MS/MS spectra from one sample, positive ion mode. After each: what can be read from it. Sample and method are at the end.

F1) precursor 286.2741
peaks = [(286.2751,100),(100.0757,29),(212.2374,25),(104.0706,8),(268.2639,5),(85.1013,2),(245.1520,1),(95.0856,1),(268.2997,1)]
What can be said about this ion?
Ion C17H36NO2+, likely [M+H]+ of C17H35NO2; structure open. Elutes at 9.9 min.
Annotated peaks: 85.1013 C6H13+ | 100.0757 C5H10NO+ | 104.0706 C4H10NO2+ | 212.2374 C14H30N+ (C3H6O2 lost) | 268.2639 C17H34NO+ (H2O lost) | 286.2751 precursor

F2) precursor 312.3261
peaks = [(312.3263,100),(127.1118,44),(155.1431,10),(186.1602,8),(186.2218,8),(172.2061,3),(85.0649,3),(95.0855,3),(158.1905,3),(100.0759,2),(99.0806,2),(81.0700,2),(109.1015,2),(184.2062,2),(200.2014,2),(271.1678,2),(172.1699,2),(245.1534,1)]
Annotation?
The ion is C20H42NO+. Elutes at 9.9 min.
Annotated peaks: 81.0700 C6H9+ | 85.0649 C5H9O+ | 95.0855 C7H11+ | 99.0806 C6H11O+ | 100.0759 C5H10NO+ | 109.1015 C8H13+ | 127.1118 C8H15O+ | 155.1431 C10H19O+ | 158.1905 C10H24N+ | 172.2061 C11H26N+ | 184.2062 C12H26N+ | 186.2218 C12H28N+ | 312.3263 precursor

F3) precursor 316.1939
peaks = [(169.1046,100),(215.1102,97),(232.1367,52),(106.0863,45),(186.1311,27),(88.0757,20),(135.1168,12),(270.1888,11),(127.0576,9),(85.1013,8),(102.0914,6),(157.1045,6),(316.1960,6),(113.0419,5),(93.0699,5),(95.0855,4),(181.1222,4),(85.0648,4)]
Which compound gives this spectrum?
Ion C16H30NO3S+, likely [M+H]+ of C16H29NO3S; structure open. Elutes at 9.9 min.
Annotated peaks: 85.1013 C6H13+ | 88.0757 C4H10NO+ | 93.0699 C7H9+ | 95.0855 C7H11+ | 102.0914 C5H12NO+ | 106.0863 C4H12NO2+ | 113.0419 C6H9S+ | 127.0576 C7H11S+ | 135.1168 C10H15+ | 157.1045 C9H17S+ | 169.1046 C10H17S+ | 186.1311 C10H20NS+ | 215.1102 C11H19O2S+ | 232.1367 C11H22NO2S+ (C5H8O lost) | 270.1888 C15H28NOS+ (CH2O2 lost) | 316.1960 precursor

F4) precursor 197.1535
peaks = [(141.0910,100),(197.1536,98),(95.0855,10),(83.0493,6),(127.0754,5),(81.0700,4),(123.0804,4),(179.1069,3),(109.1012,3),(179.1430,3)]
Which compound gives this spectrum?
The ion is C12H21O2+. Elutes at 9.9 min.
Annotated peaks: 81.0700 C6H9+ | 83.0493 C5H7O+ | 95.0855 C7H11+ | 127.0754 C7H11O2+ (C5H10 lost) | 141.0910 C8H13O2+ (C4H8 lost) | 197.1536 precursor

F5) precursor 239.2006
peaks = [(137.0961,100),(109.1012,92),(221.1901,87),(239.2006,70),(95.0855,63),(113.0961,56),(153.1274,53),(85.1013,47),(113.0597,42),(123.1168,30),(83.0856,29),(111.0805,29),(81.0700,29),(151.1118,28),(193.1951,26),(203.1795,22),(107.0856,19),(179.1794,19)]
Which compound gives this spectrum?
Ion C15H27O2+, likely [M+H]+ of C15H26O2; structure open. Elutes at 9.9 min.
Annotated peaks: 81.0700 C6H9+ | 83.0856 C6H11+ | 85.1013 C6H13+ | 95.0855 C7H11+ | 107.0856 C8H11+ | 109.1012 C8H13+ | 111.0805 C7H11O+ | 113.0597 C6H9O2+ | 113.0961 C7H13O+ | 123.1168 C9H15+ | 137.0961 C9H13O+ | 151.1118 C10H15O+ (C5H12O lost) | 153.1274 C10H17O+ (C5H10O lost) | 179.1794 C13H23+ (C2H4O2 lost) | 193.1951 C14H25+ (CH2O2 lost) | 203.1795 C15H23+ (2 H2O lost) | 221.1901 C15H25O+ (H2O lost) | 239.2006 precursor

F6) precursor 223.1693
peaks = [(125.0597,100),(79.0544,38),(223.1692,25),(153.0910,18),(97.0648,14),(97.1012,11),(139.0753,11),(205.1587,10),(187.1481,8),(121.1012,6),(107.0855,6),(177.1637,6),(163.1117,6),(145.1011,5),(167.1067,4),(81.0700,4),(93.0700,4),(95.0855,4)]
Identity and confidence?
Ion C14H23O2+, likely [M+H]+ of C14H22O2; structure open. Elutes at 10.0 min.
Annotated peaks: 79.0544 C6H7+ | 81.0700 C6H9+ | 93.0700 C7H9+ | 97.0648 C6H9O+ | 97.1012 C7H13+ | 107.0855 C8H11+ | 121.1012 C9H13+ | 125.0597 C7H9O2+ (C7H14 lost) | 139.0753 C8H11O2+ (C6H12 lost) | 145.1011 C11H13+ (C3H10O2 lost) | 153.0910 C9H13O2+ (C5H10 lost) | 163.1117 C11H15O+ (C3H8O lost) | 167.1067 C10H15O2+ (C4H8 lost) | 177.1637 C13H21+ (CH2O2 lost) | 187.1481 C14H19+ (2 H2O lost) | 205.1587 C14H21O+ (H2O lost) | 223.1692 precursor

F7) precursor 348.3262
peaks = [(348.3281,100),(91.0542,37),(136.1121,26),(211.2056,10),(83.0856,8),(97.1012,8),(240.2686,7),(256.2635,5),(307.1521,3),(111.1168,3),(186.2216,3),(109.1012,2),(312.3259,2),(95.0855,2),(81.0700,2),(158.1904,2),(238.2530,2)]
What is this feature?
The ion is C23H42NO+. Class: Benzene and substituted derivatives. Elutes at 10.0 min.
Annotated peaks: 81.0700 C6H9+ | 83.0856 C6H11+ | 91.0542 C7H7+ | 95.0855 C7H11+ | 97.1012 C7H13+ | 109.1012 C8H13+ | 111.1168 C8H15+ | 136.1121 C9H14N+ | 158.1904 C10H24N+ | 186.2216 C12H28N+ | 211.2056 C14H27O+ | 238.2530 C16H32N+ | 240.2686 C16H34N+ | 256.2635 C16H34NO+ (C7H8 lost) | 348.3281 precursor

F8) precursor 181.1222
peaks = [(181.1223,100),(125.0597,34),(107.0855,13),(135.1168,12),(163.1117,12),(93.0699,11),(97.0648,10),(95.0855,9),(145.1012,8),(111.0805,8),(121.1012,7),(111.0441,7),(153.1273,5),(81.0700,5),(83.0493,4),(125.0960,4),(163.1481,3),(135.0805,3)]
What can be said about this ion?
Ion C11H17O2+, likely [M+H]+ of C11H16O2; structure open. Elutes at 10.0 min.
Annotated peaks: 81.0700 C6H9+ | 83.0493 C5H7O+ (C6H10O lost) | 93.0699 C7H9+ (C4H8O2 lost) | 95.0855 C7H11+ (C4H6O2 lost) | 97.0648 C6H9O+ (C5H8O lost) | 107.0855 C8H11+ (C3H6O2 lost) | 111.0441 C6H7O2+ (C5H10 lost) | 111.0805 C7H11O+ (C4H6O lost) | 121.1012 C9H13+ (C2H4O2 lost) | 125.0597 C7H9O2+ (C4H8 lost) | 125.0960 C8H13O+ (C3H4O lost) | 135.0805 C9H11O+ (C2H6O lost) | 135.1168 C10H15+ (CH2O2 lost) | 145.1012 C11H13+ (2 H2O lost) | 153.1273 C10H17O+ (CO lost) | 163.1117 C11H15O+ (H2O lost) | 181.1223 precursor

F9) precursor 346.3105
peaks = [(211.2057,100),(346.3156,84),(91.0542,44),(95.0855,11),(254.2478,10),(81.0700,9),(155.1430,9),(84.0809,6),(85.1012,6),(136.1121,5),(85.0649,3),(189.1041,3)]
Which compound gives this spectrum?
Not annotated. Elutes at 10.0 min.

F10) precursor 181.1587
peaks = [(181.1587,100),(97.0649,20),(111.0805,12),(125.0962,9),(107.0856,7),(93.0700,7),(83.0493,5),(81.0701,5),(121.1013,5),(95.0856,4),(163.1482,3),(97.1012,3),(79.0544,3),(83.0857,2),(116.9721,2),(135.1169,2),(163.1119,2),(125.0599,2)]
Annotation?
The ion is C12H21O+. Elutes at 10.1 min.
Annotated peaks: 79.0544 C6H7+ | 81.0701 C6H9+ | 83.0493 C5H7O+ (C7H14 lost) | 83.0857 C6H11+ (C6H10O lost) | 93.0700 C7H9+ (C5H12O lost) | 95.0856 C7H11+ (C5H10O lost) | 97.0649 C6H9O+ (C6H12 lost) | 97.1012 C7H13+ (C5H8O lost) | 107.0856 C8H11+ (C4H10O lost) | 111.0805 C7H11O+ (C5H10 lost) | 121.1013 C9H13+ (C3H8O lost) | 125.0962 C8H13O+ (C4H8 lost) | 135.1169 C10H15+ (C2H6O lost) | 163.1482 C12H19+ (H2O lost) | 181.1587 precursor

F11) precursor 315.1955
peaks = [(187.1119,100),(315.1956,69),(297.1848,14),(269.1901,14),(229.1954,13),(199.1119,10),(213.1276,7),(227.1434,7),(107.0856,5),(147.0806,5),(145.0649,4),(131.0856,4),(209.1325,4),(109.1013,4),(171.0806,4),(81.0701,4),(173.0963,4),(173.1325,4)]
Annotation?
Tentative: 1,4a-dimethyl-9-oxo-7-propan-2-yl-3,4,10,10a-tetrahydro-2H-phenanthrene-1-carboxylic acid (C20H26O3, [M+H]+), CC12CCCC(C)(C(=O)O)C1CC(=O)c1cc(C(C)C)ccc12, or a close isomer. Elutes at 10.1 min.
Annotated peaks: 81.0701 C6H9+ | 107.0856 C8H11+ | 109.1013 C8H13+ | 131.0856 C10H11+ | 145.0649 C10H9O+ | 147.0806 C10H11O+ | 171.0806 C12H11O+ | 173.0963 C12H13O+ | 173.1325 C13H17+ | 187.1119 C13H15O+ | 199.1119 C14H15O+ | 209.1325 C16H17+ | 213.1276 C15H17O+ | 227.1434 C16H19O+ (C4H8O2 lost) | 269.1901 C19H25O+ (CH2O2 lost) | 315.1956 precursor

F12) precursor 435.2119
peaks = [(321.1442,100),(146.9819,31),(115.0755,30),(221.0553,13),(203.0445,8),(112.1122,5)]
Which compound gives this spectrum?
Ion C18H37NaO8P+, likely [M+Na]+ of C18H37O8P; structure open. Class: Organic phosphoric acids and derivatives. Elutes at 10.2 min.
Annotated peaks: 115.0755 C6H11O2+ | 146.9819 C2H5NaO4P+ | 203.0445 C6H13NaO4P+ | 221.0553 C6H15NaO5P+ | 321.1442 C12H27NaO6P+
Structure candidates for C18H37O8P [M+Na]+, most likely first: bis(2-butoxyethyl) 2-(4-oxobutoxy)ethyl phosphate, CCCCOCCOP(=O)(OCCOCCCC)OCCOCCCC=O 0.11 | CCCCOCCOP(=O)(OCCOCCCC)OCCOC(=O)CCC (in silico) 0.08 | CCCCOCCOP(=O)(OCCOCCCC)OCCOC(=O)C(C)C (in silico) 0.03 | none of these 0.78

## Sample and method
Source given for the study: environmental samples
Mass spectrometer: Q Exactive
This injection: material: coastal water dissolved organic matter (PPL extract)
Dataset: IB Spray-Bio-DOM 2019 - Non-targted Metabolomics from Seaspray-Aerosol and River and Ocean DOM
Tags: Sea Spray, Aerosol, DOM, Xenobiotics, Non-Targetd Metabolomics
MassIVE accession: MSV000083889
